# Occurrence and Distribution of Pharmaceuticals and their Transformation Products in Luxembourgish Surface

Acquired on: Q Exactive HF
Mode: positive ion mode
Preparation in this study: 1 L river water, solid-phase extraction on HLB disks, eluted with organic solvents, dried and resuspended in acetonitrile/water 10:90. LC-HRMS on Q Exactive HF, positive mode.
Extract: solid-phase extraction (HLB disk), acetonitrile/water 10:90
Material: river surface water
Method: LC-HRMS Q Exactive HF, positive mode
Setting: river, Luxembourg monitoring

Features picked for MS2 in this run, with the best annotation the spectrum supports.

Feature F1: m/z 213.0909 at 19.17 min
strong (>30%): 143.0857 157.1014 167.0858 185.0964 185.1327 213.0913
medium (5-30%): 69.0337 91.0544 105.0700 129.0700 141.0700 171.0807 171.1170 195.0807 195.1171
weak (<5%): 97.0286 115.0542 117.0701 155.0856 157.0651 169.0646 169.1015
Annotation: Ion formula C14H13O2+; adduct and structure open. (p = 1.00).
Assigned peaks: 213.0913 = precursor; 195.0807 = C14H11O+ (H2O lost); 185.0964 = C13H13O+ (CO lost); 171.0807 = C12H11O+ (C2H2O lost); 169.1015 = C13H13+ (CO2 lost); 169.0646 = C12H9O+ (C2H4O lost); 167.0858 = C13H11+ (CH2O2 lost); 157.1014 = C12H13+ (C2O2 lost); 157.0651 = C11H9O+ (C3H4O lost); 155.0856 = C12H11+ (C2H2O2 lost); 143.0857 = C11H11+ (C3H2O2 lost); 141.0700 = C11H9+ (C3H4O2 lost); 129.0700 = C10H9+ (C4H4O2 lost); 117.0701 = C9H9+ (C5H4O2 lost); 115.0542 = C9H7+ (C5H6O2 lost); 105.0700 = C8H9+; 97.0286 = C5H5O2+; 91.0544 = C7H7+; 69.0337 = C4H5O+

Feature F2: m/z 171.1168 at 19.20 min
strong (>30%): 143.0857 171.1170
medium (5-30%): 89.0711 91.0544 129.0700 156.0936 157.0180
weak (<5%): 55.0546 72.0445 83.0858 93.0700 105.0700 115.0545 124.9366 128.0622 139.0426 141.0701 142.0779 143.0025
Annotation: Ion formula C13H15+; adduct and structure open. (p = 0.99).
Assigned peaks: 171.1170 = precursor; 156.0936 = C12H12+•; 143.0857 = C11H11+ (C2H4 lost); 129.0700 = C10H9+ (C3H6 lost); 93.0700 = C7H9+ (C6H6 lost); 91.0544 = C7H7+ (C6H8 lost)

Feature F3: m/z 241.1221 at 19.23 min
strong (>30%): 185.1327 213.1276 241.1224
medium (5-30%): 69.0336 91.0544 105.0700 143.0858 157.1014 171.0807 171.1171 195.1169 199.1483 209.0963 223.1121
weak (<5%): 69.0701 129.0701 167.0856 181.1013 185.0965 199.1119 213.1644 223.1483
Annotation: Ion formula C16H17O2+; adduct and structure open. (p = 1.00).
Assigned peaks: 241.1224 = precursor; 223.1121 = C16H15O+ (H2O lost); 213.1276 = C15H17O+ (CO lost); 209.0963 = C15H13O+ (CH4O lost); 195.1169 = C15H15+ (CH2O2 lost); 185.1327 = C14H17+ (C2O2 lost); 185.0965 = C13H13O+ (C3H4O lost); 181.1013 = C14H13+ (C2H4O2 lost); 171.1171 = C13H15+ (C3H2O2 lost); 171.0807 = C12H11O+ (C4H6O lost); 157.1014 = C12H13+ (C4H4O2 lost); 143.0858 = C11H11+ (C5H6O2 lost); 129.0701 = C10H9+; 105.0700 = C8H9+; 91.0544 = C7H7+; 69.0336 = C4H5O+

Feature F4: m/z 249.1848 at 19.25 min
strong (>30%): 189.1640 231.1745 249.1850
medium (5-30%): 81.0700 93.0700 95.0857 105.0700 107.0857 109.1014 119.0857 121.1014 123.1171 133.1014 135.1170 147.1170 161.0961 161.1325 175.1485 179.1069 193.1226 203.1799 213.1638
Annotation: C16H25O2+; most likely C16H24O2 as [M+H]+. No structure assigned. (p = 0.77).
Assigned peaks: 249.1850 = precursor; 231.1745 = C16H23O+ (H2O lost); 213.1638 = C16H21+ (2 H2O lost); 203.1799 = C15H23+ (CH2O2 lost); 193.1226 = C12H17O2+ (C4H8 lost); 189.1640 = C14H21+ (C2H4O2 lost); 179.1069 = C11H15O2+ (C5H10 lost); 175.1485 = C13H19+ (C3H6O2 lost); 161.1325 = C12H17+ (C4H8O2 lost); 161.0961 = C11H13O+ (C5H12O lost); 147.1170 = C11H15+; 135.1170 = C10H15+; 133.1014 = C10H13+; 123.1171 = C9H15+; 121.1014 = C9H13+; 119.0857 = C9H11+; 109.1014 = C8H13+; 107.0857 = C8H11+; 105.0700 = C8H9+; 95.0857 = C7H11+; 93.0700 = C7H9+; 81.0700 = C6H9+

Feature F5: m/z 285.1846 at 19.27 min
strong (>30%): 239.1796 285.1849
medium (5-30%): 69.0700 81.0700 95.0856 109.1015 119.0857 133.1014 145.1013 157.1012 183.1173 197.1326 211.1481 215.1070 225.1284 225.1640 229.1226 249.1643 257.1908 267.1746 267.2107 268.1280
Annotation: Ion formula C19H25O2+; adduct and structure open. (p = 1.00).
Assigned peaks: 285.1849 = precursor; 267.1746 = C19H23O+ (H2O lost); 257.1908 = C18H25O+ (CO lost); 249.1643 = C19H21+ (2 H2O lost); 239.1796 = C18H23+ (CH2O2 lost); 229.1226 = C15H17O2+ (C4H8 lost); 225.1640 = C17H21+ (C2H4O2 lost); 225.1284 = C16H17O+ (C3H8O lost); 215.1070 = C14H15O2+ (C5H10 lost); 211.1481 = C16H19+ (C3H6O2 lost); 197.1326 = C15H17+ (C4H8O2 lost); 183.1173 = C14H15+; 157.1012 = C12H13+; 145.1013 = C11H13+; 133.1014 = C10H13+; 119.0857 = C9H11+; 109.1015 = C8H13+; 95.0856 = C7H11+; 81.0700 = C6H9+; 69.0700 = C5H9+

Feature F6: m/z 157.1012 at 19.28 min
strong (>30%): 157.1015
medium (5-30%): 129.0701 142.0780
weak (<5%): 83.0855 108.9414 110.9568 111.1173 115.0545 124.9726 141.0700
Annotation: Ion formula C12H13+; adduct and structure open. (p = 1.00).
Assigned peaks: 157.1015 = precursor; 142.0780 = C11H10+•; 141.0700 = C11H9+ (CH4 lost); 129.0701 = C10H9+ (C2H4 lost); 115.0545 = C9H7+ (C3H6 lost)

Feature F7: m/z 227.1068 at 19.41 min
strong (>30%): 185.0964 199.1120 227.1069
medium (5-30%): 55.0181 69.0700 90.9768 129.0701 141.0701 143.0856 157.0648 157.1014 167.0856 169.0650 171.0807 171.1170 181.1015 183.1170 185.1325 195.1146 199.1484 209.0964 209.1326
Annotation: Ion formula C15H15O2+; adduct and structure open. (p = 1.00).
Assigned peaks: 227.1069 = precursor; 209.0964 = C15H13O+ (H2O lost); 199.1120 = C14H15O+ (CO lost); 185.0964 = C13H13O+ (C2H2O lost); 183.1170 = C14H15+ (CO2 lost); 181.1015 = C14H13+ (CH2O2 lost); 171.1170 = C13H15+ (C2O2 lost); 171.0807 = C12H11O+ (C3H4O lost); 169.0650 = C12H9O+ (C3H6O lost); 167.0856 = C13H11+ (C2H4O2 lost); 157.1014 = C12H13+ (C3H2O2 lost); 157.0648 = C11H9O+ (C4H6O lost); 143.0856 = C11H11+ (C4H4O2 lost); 141.0701 = C11H9+ (C4H6O2 lost); 129.0701 = C10H9+ (C5H6O2 lost); 69.0700 = C5H9+; 55.0181 = C3H3O+

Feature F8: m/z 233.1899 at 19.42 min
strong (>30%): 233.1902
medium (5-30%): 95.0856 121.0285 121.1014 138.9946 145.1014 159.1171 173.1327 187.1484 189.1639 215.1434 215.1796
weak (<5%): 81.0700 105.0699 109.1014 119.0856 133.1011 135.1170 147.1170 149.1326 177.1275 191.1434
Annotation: Ion formula C16H25O+; adduct and structure open. (p = 1.00).
Assigned peaks: 233.1902 = precursor; 215.1796 = C16H23+ (H2O lost); 191.1434 = C13H19O+ (C3H6 lost); 189.1639 = C14H21+ (C2H4O lost); 187.1484 = C14H19+ (C2H6O lost); 177.1275 = C12H17O+ (C4H8 lost); 173.1327 = C13H17+ (C3H8O lost); 159.1171 = C12H15+ (C4H10O lost); 149.1326 = C11H17+ (C5H8O lost); 147.1170 = C11H15+ (C5H10O lost); 145.1014 = C11H13+ (C5H12O lost); 135.1170 = C10H15+ (C6H10O lost); 133.1011 = C10H13+; 121.1014 = C9H13+; 119.0856 = C9H11+; 109.1014 = C8H13+; 105.0699 = C8H9+; 95.0856 = C7H11+; 81.0700 = C6H9+

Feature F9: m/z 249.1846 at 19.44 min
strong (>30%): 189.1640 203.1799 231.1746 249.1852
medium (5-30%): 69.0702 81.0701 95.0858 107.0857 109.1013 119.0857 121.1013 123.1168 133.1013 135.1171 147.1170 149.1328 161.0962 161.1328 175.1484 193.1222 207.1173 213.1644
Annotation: Ion formula C16H25O2+; adduct and structure open. (p = 1.00).
Assigned peaks: 249.1852 = precursor; 231.1746 = C16H23O+ (H2O lost); 213.1644 = C16H21+ (2 H2O lost); 203.1799 = C15H23+ (CH2O2 lost); 193.1222 = C12H17O2+ (C4H8 lost); 189.1640 = C14H21+ (C2H4O2 lost); 175.1484 = C13H19+ (C3H6O2 lost); 161.1328 = C12H17+ (C4H8O2 lost); 161.0962 = C11H13O+ (C5H12O lost); 149.1328 = C11H17+; 147.1170 = C11H15+; 135.1171 = C10H15+; 133.1013 = C10H13+; 123.1168 = C9H15+; 121.1013 = C9H13+; 119.0857 = C9H11+; 109.1013 = C8H13+; 107.0857 = C8H11+; 95.0858 = C7H11+; 81.0701 = C6H9+; 69.0702 = C5H9+

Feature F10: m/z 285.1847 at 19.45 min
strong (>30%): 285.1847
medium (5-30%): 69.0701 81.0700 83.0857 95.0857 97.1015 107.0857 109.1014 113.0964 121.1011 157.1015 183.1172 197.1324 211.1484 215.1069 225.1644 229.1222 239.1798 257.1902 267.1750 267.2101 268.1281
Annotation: Ion formula C19H25O2+; adduct and structure open. (p = 1.00).
Assigned peaks: 285.1847 = precursor; 267.1750 = C19H23O+ (H2O lost); 257.1902 = C18H25O+ (CO lost); 239.1798 = C18H23+ (CH2O2 lost); 229.1222 = C15H17O2+ (C4H8 lost); 225.1644 = C17H21+ (C2H4O2 lost); 215.1069 = C14H15O2+ (C5H10 lost); 211.1484 = C16H19+ (C3H6O2 lost); 197.1324 = C15H17+ (C4H8O2 lost); 183.1172 = C14H15+; 157.1015 = C12H13+; 121.1011 = C9H13+; 113.0964 = C7H13O+; 109.1014 = C8H13+; 107.0857 = C8H11+; 97.1015 = C7H13+; 95.0857 = C7H11+; 83.0857 = C6H11+; 81.0700 = C6H9+; 69.0701 = C5H9+

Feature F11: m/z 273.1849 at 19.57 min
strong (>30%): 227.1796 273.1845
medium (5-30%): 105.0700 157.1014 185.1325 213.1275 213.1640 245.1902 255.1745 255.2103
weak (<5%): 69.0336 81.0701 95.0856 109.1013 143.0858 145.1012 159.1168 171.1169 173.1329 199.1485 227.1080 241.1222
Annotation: Ion formula C18H25O2+; adduct and structure open. (p = 1.00).
Assigned peaks: 273.1845 = precursor; 255.1745 = C18H23O+ (H2O lost); 245.1902 = C17H25O+ (CO lost); 227.1796 = C17H23+ (CH2O2 lost); 213.1640 = C16H21+ (C2H4O2 lost); 213.1275 = C15H17O+ (C3H8O lost); 185.1325 = C14H17+ (C4H8O2 lost); 157.1014 = C12H13+; 105.0700 = C8H9+

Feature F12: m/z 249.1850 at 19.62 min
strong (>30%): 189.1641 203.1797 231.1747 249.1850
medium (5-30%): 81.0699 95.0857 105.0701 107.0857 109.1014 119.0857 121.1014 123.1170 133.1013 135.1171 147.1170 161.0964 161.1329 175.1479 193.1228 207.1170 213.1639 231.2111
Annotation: Ion formula C16H25O2+; adduct and structure open. (p = 1.00).
Assigned peaks: 249.1850 = precursor; 231.1747 = C16H23O+ (H2O lost); 213.1639 = C16H21+ (2 H2O lost); 203.1797 = C15H23+ (CH2O2 lost); 193.1228 = C12H17O2+ (C4H8 lost); 189.1641 = C14H21+ (C2H4O2 lost); 175.1479 = C13H19+ (C3H6O2 lost); 161.1329 = C12H17+ (C4H8O2 lost); 161.0964 = C11H13O+ (C5H12O lost); 147.1170 = C11H15+; 135.1171 = C10H15+; 133.1013 = C10H13+; 123.1170 = C9H15+; 121.1014 = C9H13+; 119.0857 = C9H11+; 109.1014 = C8H13+; 107.0857 = C8H11+; 105.0701 = C8H9+; 95.0857 = C7H11+; 81.0699 = C6H9+

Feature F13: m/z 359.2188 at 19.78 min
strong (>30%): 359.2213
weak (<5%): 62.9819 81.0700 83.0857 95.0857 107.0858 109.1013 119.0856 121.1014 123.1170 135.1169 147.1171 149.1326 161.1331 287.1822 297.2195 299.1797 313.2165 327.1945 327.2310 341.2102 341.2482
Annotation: C20H32NaO4+; most likely C20H32O4 as [M+Na]+. No structure assigned. (p = 0.91).
Assigned peaks: 359.2213 = precursor; 341.2102 = C20H30NaO3+ (H2O lost); 327.1945 = C19H28NaO3+ (CH4O lost); 297.2195 = C19H30NaO+ (CH2O3 lost); 161.1331 = C12H17+; 149.1326 = C11H17+; 147.1171 = C11H15+; 135.1169 = C10H15+; 123.1170 = C9H15+; 121.1014 = C9H13+; 119.0856 = C9H11+; 109.1013 = C8H13+; 107.0858 = C8H11+; 95.0857 = C7H11+; 83.0857 = C6H11+; 81.0700 = C6H9+

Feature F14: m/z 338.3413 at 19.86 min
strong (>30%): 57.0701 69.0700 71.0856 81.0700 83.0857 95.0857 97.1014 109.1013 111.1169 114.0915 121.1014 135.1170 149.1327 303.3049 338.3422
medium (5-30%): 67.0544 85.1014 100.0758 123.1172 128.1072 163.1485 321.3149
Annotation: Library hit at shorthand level: FA 22:1 amide | C22H43NO | [M+H]+.
Assigned peaks: 338.3422 = precursor; 321.3149 = C22H41O+ (NH3 lost); 303.3049 = C22H39+ (H2O + NH3 lost); 163.1485 = C12H19+; 149.1327 = C11H17+; 135.1170 = C10H15+; 128.1072 = C7H14NO+; 123.1172 = C9H15+; 121.1014 = C9H13+; 114.0915 = C6H12NO+; 111.1169 = C8H15+; 109.1013 = C8H13+; 100.0758 = C5H10NO+; 97.1014 = C7H13+; 95.0857 = C7H11+; 85.1014 = C6H13+; 83.0857 = C6H11+; 81.0700 = C6H9+; 71.0856 = C5H11+; 69.0700 = C5H9+; 67.0544 = C5H7+; 57.0701 = C4H9+

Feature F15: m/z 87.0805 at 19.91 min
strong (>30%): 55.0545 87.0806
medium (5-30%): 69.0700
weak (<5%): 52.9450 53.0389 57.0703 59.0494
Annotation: C5H11O+; most likely C5H10O as [M+H]+. No structure assigned. Class: Organooxygen compounds. (p = 1.00).
Candidates for C5H10O [M+H]+, with the chance of each: Pentanal, CCCCC=O 0.06; 2-Pentanone, CCCC(C)=O 0.05; Isovaleraldehyde, CC(C)CC=O 0.05; other 0.84
Assigned peaks: 87.0806 = precursor; 69.0700 = C5H9+ (H2O lost); 59.0494 = C3H7O+ (C2H4 lost); 55.0545 = C4H7+ (CH4O lost)

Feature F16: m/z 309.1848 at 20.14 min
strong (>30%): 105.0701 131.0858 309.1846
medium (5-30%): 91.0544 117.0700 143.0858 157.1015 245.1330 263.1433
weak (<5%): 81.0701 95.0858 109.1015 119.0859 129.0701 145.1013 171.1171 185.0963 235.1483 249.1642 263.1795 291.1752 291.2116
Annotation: Ion formula C21H25O2+; adduct and structure open. (p = 1.00).
Assigned peaks: 309.1846 = precursor; 263.1433 = C19H19O+ (C2H6O lost); 249.1642 = C19H21+ (C2H4O2 lost); 245.1330 = C19H17+ (C2H8O2 lost); 235.1483 = C18H19+ (C3H6O2 lost); 157.1015 = C12H13+; 143.0858 = C11H11+; 131.0858 = C10H11+; 129.0701 = C10H9+; 117.0700 = C9H9+; 105.0701 = C8H9+; 91.0544 = C7H7+

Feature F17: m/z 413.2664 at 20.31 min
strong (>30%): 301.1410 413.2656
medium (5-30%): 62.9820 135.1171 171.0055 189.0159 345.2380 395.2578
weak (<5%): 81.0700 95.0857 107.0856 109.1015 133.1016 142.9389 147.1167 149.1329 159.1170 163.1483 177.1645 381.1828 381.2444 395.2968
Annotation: Dioctyl Phthalate, CCCCCCCCOC(=O)c1ccccc1C(=O)OCCCCCCCC or a close isomer (C24H38O4, [M+Na]+). Class: Benzene and substituted derivatives. (p = 0.93).
Candidates for C24H38O4 [M+Na]+, with the chance of each: Diisooctyl phthalate, CC(C)CCCCCOC(=O)c1ccccc1C(=O)OCCCCCC(C)C 0.30; Dioctyl Phthalate, CCCCCCCCOC(=O)c1ccccc1C(=O)OCCCCCCCC 0.22; other 0.48
Assigned peaks: 413.2656 = precursor; 301.1410 = C16H22NaO4+; 189.0159 = C8H6NaO4+; 177.1645 = C13H21+; 163.1483 = C12H19+; 159.1170 = C12H15+; 149.1329 = C11H17+; 147.1167 = C11H15+; 135.1171 = C10H15+; 133.1016 = C10H13+; 109.1015 = C8H13+; 107.0856 = C8H11+; 95.0857 = C7H11+; 81.0700 = C6H9+

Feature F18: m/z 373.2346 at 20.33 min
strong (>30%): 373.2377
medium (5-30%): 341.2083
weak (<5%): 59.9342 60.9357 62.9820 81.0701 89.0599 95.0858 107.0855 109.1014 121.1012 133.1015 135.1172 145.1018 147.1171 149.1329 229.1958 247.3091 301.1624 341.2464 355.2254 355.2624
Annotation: Ion formula C21H34NaO4+; adduct and structure open. (p = 0.91).
Assigned peaks: 373.2377 = precursor; 355.2254 = C21H32NaO3+ (H2O lost); 341.2083 = C20H30NaO3+ (CH4O lost); 229.1958 = C17H25+; 149.1329 = C11H17+; 147.1171 = C11H15+; 145.1018 = C11H13+; 135.1172 = C10H15+; 133.1015 = C10H13+; 121.1012 = C9H13+; 109.1014 = C8H13+; 107.0855 = C8H11+; 95.0858 = C7H11+; 81.0701 = C6H9+

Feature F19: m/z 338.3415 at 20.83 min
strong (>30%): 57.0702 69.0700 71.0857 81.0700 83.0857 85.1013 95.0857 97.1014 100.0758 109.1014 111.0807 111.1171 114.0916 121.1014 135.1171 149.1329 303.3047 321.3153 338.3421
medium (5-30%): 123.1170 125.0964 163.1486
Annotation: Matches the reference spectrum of FA 22:1 amide: C22H43NO, ion [M+H]+.
Assigned peaks: 338.3421 = precursor; 321.3153 = C22H41O+ (NH3 lost); 303.3047 = C22H39+ (H2O + NH3 lost); 163.1486 = C12H19+; 149.1329 = C11H17+; 135.1171 = C10H15+; 125.0964 = C8H13O+; 123.1170 = C9H15+; 121.1014 = C9H13+; 114.0916 = C6H12NO+; 111.1171 = C8H15+; 111.0807 = C7H11O+; 109.1014 = C8H13+; 100.0758 = C5H10NO+; 97.1014 = C7H13+; 95.0857 = C7H11+; 85.1013 = C6H13+; 83.0857 = C6H11+; 81.0700 = C6H9+; 71.0857 = C5H11+; 69.0700 = C5H9+; 57.0702 = C4H9+

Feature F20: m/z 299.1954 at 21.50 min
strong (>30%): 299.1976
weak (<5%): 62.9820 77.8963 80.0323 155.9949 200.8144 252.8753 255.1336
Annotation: No confident match or formula.
